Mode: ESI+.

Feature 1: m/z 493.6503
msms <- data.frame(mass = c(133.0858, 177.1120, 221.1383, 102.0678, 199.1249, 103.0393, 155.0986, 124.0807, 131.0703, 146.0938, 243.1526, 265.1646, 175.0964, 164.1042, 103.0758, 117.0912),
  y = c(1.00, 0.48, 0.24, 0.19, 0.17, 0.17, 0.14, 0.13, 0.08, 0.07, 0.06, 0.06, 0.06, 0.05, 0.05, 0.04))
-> Not annotated. Observed at 4.4 min.

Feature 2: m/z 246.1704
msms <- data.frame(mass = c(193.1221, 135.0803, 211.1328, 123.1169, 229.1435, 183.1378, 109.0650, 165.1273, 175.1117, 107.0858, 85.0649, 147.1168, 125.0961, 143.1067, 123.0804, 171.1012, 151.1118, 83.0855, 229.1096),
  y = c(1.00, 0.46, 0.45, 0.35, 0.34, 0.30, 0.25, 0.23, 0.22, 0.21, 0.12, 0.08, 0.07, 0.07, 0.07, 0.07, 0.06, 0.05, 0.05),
  ion = c("C12H17O2+ (loss of 2 H2O + NH3)", "C9H11O+ (loss of C3H13NO3)", "C12H19O3+ (loss of H2O + NH3)", "C9H15+ (loss of C3H9NO4)", "C12H21O4+ (loss of NH3)", "C11H19O2+ (loss of CH5NO2)", "C7H9O+ (loss of C5H15NO3)", "C11H17O+ (loss of CH7NO3)", "C12H15O+ (loss of H9NO3)", "C8H11+ (loss of C4H13NO4)", "C5H9O+ (loss of C7H15NO3)", "C11H15+ (loss of CH9NO4)", "C8H13O+ (loss of C4H11NO3)", "C8H15O2+ (loss of C4H9NO2)", "C8H11O+ (loss of C4H13NO3)", "C9H15O3+ (loss of C3H9NO)", "C10H15O+ (loss of C2H9NO3)", "C6H11+ (loss of C6H13NO4)", NA))
-> The ion is C12H24NO4+. Estimated probability 1.00. Observed at 4.3 min.

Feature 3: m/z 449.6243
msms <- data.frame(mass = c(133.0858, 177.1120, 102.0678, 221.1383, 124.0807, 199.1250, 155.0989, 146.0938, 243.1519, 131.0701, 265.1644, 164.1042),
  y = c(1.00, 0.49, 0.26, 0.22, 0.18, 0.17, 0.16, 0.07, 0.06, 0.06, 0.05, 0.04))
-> Unassigned. Observed at 4.3 min.

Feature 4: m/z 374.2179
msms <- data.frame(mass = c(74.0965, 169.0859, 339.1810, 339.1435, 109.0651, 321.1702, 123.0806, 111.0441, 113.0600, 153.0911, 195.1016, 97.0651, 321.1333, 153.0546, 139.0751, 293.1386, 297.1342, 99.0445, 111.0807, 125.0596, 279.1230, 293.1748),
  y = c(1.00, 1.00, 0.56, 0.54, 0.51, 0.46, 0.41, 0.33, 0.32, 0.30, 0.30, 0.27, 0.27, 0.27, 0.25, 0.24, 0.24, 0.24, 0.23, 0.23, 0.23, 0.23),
  ion = c(NA, "C9H13O3+", "C18H27O6+ (loss of H2O + NH3)", NA, "C7H9O+", "C18H25O5+ (loss of 2 H2O + NH3)", "C8H11O+", "C6H7O2+", "C6H9O2+", "C9H13O2+", "C11H15O3+ (loss of C7H17NO4)", "C6H9O+", NA, "C8H9O3+", "C8H11O2+", "C16H21O5+ (loss of C2H11NO2)", "C15H21O6+ (loss of C3H11NO)", "C5H7O2+", "C7H11O+", "C7H9O2+", "C15H19O5+ (loss of C3H13NO2)", "C17H25O4+ (loss of CH7NO3)"))
-> The ion is C18H32NO7+. Estimated probability 0.99. Observed at 4.5 min.

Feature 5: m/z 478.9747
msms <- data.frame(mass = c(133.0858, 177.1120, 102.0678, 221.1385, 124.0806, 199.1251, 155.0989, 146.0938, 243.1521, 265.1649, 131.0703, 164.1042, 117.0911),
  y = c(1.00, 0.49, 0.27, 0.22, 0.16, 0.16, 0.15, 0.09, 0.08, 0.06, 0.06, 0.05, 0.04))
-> Not annotated. Observed at 4.4 min.

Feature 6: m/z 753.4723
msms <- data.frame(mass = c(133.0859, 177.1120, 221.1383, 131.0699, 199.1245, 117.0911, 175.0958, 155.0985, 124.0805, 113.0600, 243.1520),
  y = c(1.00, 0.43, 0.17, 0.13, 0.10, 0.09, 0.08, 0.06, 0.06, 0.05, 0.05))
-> No annotation. Observed at 4.4 min.

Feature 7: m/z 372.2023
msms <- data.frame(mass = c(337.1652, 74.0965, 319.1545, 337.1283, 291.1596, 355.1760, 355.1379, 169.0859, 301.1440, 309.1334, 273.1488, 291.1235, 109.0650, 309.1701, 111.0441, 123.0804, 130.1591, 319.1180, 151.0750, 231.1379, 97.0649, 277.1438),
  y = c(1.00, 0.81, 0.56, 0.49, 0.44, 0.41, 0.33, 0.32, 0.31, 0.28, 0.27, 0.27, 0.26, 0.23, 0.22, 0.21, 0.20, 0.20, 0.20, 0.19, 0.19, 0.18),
  ion = c("C18H25O6+ (loss of H2O + NH3)", NA, "C18H23O5+ (loss of 2 H2O + NH3)", NA, "C17H23O4+ (loss of CH7NO3)", "C18H27O7+ (loss of NH3)", NA, "C9H13O3+", "C18H21O4+ (loss of H9NO3)", "C16H21O6+ (loss of C2H9NO)", "C17H21O3+ (loss of CH9NO4)", "C16H19O5+ (loss of C2H11NO2)", "C7H9O+", "C17H25O5+ (loss of CH5NO2)", "C6H7O2+", "C8H11O+", NA, NA, "C9H11O2+", "C15H19O2+ (loss of C3H11NO5)", "C6H9O+", "C16H21O4+ (loss of C2H9NO3)"))
-> The ion is C18H30NO7+. Estimated probability 0.99. Observed at 4.5 min.

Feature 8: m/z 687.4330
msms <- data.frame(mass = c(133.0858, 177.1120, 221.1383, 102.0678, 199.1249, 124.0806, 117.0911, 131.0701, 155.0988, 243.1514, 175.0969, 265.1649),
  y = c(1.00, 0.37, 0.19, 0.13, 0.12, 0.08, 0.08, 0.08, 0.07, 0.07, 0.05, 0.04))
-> Not annotated. Observed at 4.3 min.

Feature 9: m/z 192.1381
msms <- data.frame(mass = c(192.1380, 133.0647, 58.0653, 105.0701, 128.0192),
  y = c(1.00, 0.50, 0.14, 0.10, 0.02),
  ion = c("precursor", "C9H9O+ (loss of C3H9N)", "C3H8N+ (loss of C9H10O)", "C8H9+ (loss of C4H9NO)", NA))
-> The ion is C12H18NO+. Estimated probability 0.91. Observed at 4.2 min.
Possible structures for C12H18NO [M]+ (probability): 30% (4-acetylphenyl)methyl-trimethylazanium, CC(=O)c1ccc(C[N+](C)(C)C)cc1; 70% none of these

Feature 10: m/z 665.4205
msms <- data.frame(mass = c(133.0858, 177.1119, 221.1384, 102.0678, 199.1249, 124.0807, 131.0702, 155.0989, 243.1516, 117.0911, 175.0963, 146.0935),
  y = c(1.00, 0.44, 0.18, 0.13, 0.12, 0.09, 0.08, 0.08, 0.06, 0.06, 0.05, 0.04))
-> Unassigned. Observed at 4.3 min.

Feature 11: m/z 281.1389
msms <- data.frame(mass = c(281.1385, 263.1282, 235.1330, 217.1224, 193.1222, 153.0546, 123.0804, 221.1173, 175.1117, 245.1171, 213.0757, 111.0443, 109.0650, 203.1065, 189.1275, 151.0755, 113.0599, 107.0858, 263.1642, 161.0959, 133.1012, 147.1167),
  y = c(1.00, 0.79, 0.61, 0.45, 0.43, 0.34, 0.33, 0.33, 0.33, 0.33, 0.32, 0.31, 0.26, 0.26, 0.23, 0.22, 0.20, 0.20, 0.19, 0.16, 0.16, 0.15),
  ion = c("precursor", "C15H19O4+ (loss of H2O)", "C14H19O3+ (loss of CH2O2)", "C14H17O2+ (loss of CH2O2 + H2O)", "C12H17O2+ (loss of C3H4O3)", "C8H9O3+ (loss of C7H12O2)", "C8H11O+ (loss of C7H10O4)", "C13H17O3+ (loss of C2H4O2)", "C12H15O+ (loss of C3H6O4)", "C15H17O3+ (loss of 2 H2O)", "C10H13O5+ (loss of C5H8)", "C6H7O2+ (loss of C9H14O3)", "C7H9O+ (loss of C8H12O4)", "C13H15O2+ (loss of C2H6O3)", "C13H17O+ (loss of C2H4O4)", "C9H11O2+ (loss of C6H10O3)", "C6H9O2+ (loss of C9H12O3)", "C8H11+ (loss of C7H10O5)", NA, "C11H13O+ (loss of C4H8O4)", "C10H13+ (loss of C5H8O5)", "C11H15+ (loss of C4H6O5)"))
-> The ion is C15H21O5+. Estimated probability 1.00. Observed at 4.4 min.

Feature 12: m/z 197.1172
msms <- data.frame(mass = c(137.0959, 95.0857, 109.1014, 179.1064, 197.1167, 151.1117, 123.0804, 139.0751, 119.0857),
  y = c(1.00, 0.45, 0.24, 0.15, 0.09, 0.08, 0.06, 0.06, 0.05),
  ion = c("C9H13O+ (loss of C2H4O2)", "C7H11+ (loss of C4H6O3)", "C8H13+ (loss of C3H4O3)", "C11H15O2+ (loss of H2O)", "precursor", "C10H15O+ (loss of CH2O2)", "C8H11O+ (loss of C3H6O2)", "C8H11O2+ (loss of C3H6O)", "C9H11+ (loss of C2H6O3)"))
-> The ion is C11H17O3+. Estimated probability 1.00. Observed at 4.4 min.

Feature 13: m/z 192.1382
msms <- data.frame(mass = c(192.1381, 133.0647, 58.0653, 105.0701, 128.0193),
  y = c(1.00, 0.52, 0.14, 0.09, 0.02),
  ion = c("precursor", "C9H9O+ (loss of C3H9N)", "C3H8N+ (loss of C9H10O)", "C8H9+ (loss of C4H9NO)", NA))
-> The ion is C12H18NO+. Estimated probability 0.91. Observed at 4.4 min.
Possible structures for C12H18NO [M]+ (probability): 30% (4-acetylphenyl)methyl-trimethylazanium, CC(=O)c1ccc(C[N+](C)(C)C)cc1; 70% none of these

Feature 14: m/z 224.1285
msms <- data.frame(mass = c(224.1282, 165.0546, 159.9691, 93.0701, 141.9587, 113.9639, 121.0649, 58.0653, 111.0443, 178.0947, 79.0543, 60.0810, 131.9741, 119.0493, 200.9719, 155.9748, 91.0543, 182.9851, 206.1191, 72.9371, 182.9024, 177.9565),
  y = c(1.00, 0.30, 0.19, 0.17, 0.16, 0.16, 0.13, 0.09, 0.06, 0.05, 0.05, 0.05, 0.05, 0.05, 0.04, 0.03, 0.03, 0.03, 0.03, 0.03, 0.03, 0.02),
  ion = c("precursor", "C9H9O3+ (loss of C3H9N)", NA, "C7H9+ (loss of C5H9NO3)", NA, NA, "C8H9O+ (loss of C4H9NO2)", "C3H8N+ (loss of C9H10O3)", "C6H7O2+ (loss of C6H11NO)", NA, "C6H7+ (loss of C6H11NO3)", "C3H10N+ (loss of C9H8O3)", NA, "C8H7O+ (loss of C4H11NO2)", NA, NA, "C7H7+ (loss of C5H11NO3)", NA, NA, NA, NA, NA))
-> The ion is C12H18NO3+. Estimated probability 1.00. Observed at 4.4 min.

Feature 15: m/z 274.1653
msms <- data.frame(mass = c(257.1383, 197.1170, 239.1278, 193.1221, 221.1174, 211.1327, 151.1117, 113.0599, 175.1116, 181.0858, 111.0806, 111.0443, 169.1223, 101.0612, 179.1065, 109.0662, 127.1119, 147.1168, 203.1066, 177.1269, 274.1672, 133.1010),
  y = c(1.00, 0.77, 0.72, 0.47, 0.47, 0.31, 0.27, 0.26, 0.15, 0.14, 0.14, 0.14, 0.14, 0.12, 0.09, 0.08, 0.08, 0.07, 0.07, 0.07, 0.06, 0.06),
  ion = c("C13H21O5+ (loss of NH3)", "C11H17O3+ (loss of C2H7NO2)", "C13H19O4+ (loss of H2O + NH3)", "C12H17O2+ (loss of CH7NO3)", "C13H17O3+ (loss of 2 H2O + NH3)", "C12H19O3+ (loss of CH5NO2)", "C10H15O+ (loss of C3H9NO4)", "C6H9O2+ (loss of C7H15NO3)", "C12H15O+ (loss of CH9NO4)", "C10H13O3+ (loss of C3H11NO2)", "C7H11O+ (loss of C6H13NO4)", "C6H7O2+ (loss of C7H17NO3)", "C10H17O2+ (loss of C3H7NO3)", NA, "C11H15O2+ (loss of C2H9NO3)", NA, "C8H15O+ (loss of C5H9NO4)", "C11H15+ (loss of C2H9NO5)", "C13H15O2+ (loss of H9NO3)", "C12H17O+ (loss of CH7NO4)", "precursor", "C10H13+ (loss of C3H11NO5)"))
-> Ion C13H24NO5+, likely [M+NH4]+ of C13H20O5; structure open. Estimated probability 0.95. Observed at 4.3 min.
Possible structures for C13H20O5 [M+NH4]+ (probability): 37% CC1CC(C)(C2OC(=O)C(C)C(O)C2C)OC1=O; 8% CC(=O)C1(C)CC2(O)CC(C)(C(C)=O)OC2(C)O1; 55% none of these

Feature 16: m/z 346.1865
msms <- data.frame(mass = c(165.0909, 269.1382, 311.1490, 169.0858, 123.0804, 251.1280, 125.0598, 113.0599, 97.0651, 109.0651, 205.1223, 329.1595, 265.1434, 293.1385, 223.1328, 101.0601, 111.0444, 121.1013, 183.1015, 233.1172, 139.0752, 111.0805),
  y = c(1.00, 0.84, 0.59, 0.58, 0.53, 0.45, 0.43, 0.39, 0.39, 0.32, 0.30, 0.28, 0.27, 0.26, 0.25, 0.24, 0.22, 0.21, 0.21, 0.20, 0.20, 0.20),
  ion = c("C10H13O2+ (loss of C6H15NO5)", "C14H21O5+ (loss of C2H7NO2)", "C16H23O6+ (loss of H2O + NH3)", "C9H13O3+ (loss of C7H15NO4)", "C8H11O+", "C14H19O4+ (loss of C2H9NO3)", "C7H9O2+", "C6H9O2+", "C6H9O+", "C7H9O+", "C13H17O2+ (loss of C3H11NO5)", "C16H25O7+ (loss of NH3)", "C15H21O4+ (loss of CH7NO3)", "C16H21O5+ (loss of 2 H2O + NH3)", "C13H19O3+ (loss of C3H9NO4)", "C5H9O2+", "C6H7O2+", "C9H13+", "C10H15O3+ (loss of C6H13NO4)", "C14H17O3+ (loss of C2H11NO4)", "C8H11O2+", "C7H11O+"))
-> The ion is C16H28NO7+. Estimated probability 0.99. Observed at 4.4 min.

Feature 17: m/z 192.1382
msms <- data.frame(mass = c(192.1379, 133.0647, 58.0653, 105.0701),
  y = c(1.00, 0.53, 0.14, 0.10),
  ion = c("precursor", "C9H9O+ (loss of C3H9N)", "C3H8N+ (loss of C9H10O)", "C8H9+ (loss of C4H9NO)"))
-> The ion is C12H18NO+. Estimated probability 0.91. Observed at 4.3 min.
Possible structures for C12H18NO [M]+ (probability): 30% (4-acetylphenyl)methyl-trimethylazanium, CC(=O)c1ccc(C[N+](C)(C)C)cc1; 70% none of these

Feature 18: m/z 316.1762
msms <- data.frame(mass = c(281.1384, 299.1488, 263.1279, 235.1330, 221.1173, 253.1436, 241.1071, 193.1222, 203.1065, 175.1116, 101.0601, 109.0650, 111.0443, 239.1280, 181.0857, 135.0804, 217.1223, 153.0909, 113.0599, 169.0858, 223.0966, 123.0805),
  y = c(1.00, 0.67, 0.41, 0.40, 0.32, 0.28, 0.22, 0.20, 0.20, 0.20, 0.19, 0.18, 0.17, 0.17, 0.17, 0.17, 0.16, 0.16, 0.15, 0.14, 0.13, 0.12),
  ion = c("C15H21O5+ (loss of H2O + NH3)", "C15H23O6+ (loss of NH3)", "C15H19O4+ (loss of 2 H2O + NH3)", "C14H19O3+ (loss of CH7NO3)", "C13H17O3+ (loss of C2H9NO3)", "C14H21O4+ (loss of CH5NO2)", "C12H17O5+ (loss of C3H9NO)", "C12H17O2+ (loss of C3H9NO4)", "C13H15O2+ (loss of C2H11NO4)", "C12H15O+ (loss of C3H11NO5)", "C5H9O2+", "C7H9O+", "C6H7O2+", "C13H19O4+ (loss of C2H7NO2)", "C10H13O3+ (loss of C5H13NO3)", "C9H11O+ (loss of C6H15NO5)", "C14H17O2+ (loss of CH9NO4)", "C9H13O2+ (loss of C6H13NO4)", "C6H9O2+", "C9H13O3+ (loss of C6H13NO3)", "C12H15O4+ (loss of C3H11NO2)", "C8H11O+ (loss of C7H15NO5)"))
-> The ion is C15H26NO6+. Estimated probability 1.00. Observed at 4.5 min.

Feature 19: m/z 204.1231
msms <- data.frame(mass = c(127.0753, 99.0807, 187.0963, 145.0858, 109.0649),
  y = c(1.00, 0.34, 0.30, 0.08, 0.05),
  ion = c("C7H11O2+ (loss of C2H7NO2)", "C6H11O+ (loss of C3H7NO3)", "C9H15O4+ (loss of NH3)", "C7H13O3+ (loss of C2H5NO)", "C7H9O+ (loss of C2H9NO3)"))
-> The ion is C9H18NO4+. Estimated probability 1.00. Observed at 4.2 min.

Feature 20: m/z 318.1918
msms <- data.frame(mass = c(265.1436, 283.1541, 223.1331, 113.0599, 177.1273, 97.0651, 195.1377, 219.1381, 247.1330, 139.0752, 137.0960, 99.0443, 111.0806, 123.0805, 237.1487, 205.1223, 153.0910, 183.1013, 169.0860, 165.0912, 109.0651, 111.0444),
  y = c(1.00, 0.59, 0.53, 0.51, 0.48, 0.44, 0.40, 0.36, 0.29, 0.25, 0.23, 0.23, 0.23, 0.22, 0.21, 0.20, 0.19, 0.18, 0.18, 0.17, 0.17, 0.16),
  ion = c("C15H21O4+ (loss of 2 H2O + NH3)", "C15H23O5+ (loss of H2O + NH3)", "C13H19O3+ (loss of C2H9NO3)", "C6H9O2+", "C12H17O+ (loss of C3H11NO5)", "C6H9O+", "C12H19O2+ (loss of C3H9NO4)", "C14H19O2+ (loss of CH9NO4)", "C15H19O3+ (loss of H9NO3)", "C8H11O2+ (loss of C7H17NO4)", "C9H13O+ (loss of C6H15NO5)", "C5H7O2+", "C7H11O+", "C8H11O+ (loss of C7H17NO5)", "C14H21O3+ (loss of CH7NO3)", "C13H17O2+ (loss of C2H11NO4)", "C9H13O2+ (loss of C6H15NO4)", "C10H15O3+ (loss of C5H13NO3)", "C9H13O3+ (loss of C6H15NO3)", "C10H13O2+ (loss of C5H15NO4)", "C7H9O+", "C6H7O2+"))
-> Ion C15H28NO6+, likely [M+NH4]+ of C15H24O6; structure open. Estimated probability 0.90. Observed at 4.5 min.

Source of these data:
Species named by the depositors: Cyanobacteria
Mass spectrometer: Q Exactive
Preparation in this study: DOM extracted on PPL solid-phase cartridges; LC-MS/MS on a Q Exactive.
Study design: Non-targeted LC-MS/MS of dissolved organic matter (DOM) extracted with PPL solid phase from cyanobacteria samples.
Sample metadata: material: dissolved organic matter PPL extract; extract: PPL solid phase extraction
Title: Non-targeted LC-MS/MS from Cyano-DOM PPL Extracts
Keywords: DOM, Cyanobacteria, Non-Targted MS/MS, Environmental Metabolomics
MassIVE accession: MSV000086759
